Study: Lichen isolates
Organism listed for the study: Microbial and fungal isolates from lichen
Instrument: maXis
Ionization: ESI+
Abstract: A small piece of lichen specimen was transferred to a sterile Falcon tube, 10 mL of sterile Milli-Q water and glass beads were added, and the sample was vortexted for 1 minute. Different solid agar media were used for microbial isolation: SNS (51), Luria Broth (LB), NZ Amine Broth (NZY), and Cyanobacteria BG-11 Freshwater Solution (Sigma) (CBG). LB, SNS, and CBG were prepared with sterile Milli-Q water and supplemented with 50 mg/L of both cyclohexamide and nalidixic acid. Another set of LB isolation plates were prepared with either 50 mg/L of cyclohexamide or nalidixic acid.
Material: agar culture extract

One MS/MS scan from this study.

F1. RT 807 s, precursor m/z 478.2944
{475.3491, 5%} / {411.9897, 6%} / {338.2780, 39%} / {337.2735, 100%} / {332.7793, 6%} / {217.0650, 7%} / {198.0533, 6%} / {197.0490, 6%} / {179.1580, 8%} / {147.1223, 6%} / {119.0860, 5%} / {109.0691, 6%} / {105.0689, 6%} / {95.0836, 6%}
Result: Composition C23H45NO7P+; not identified further. Class: Glycerophospholipids. (p = 0.95)
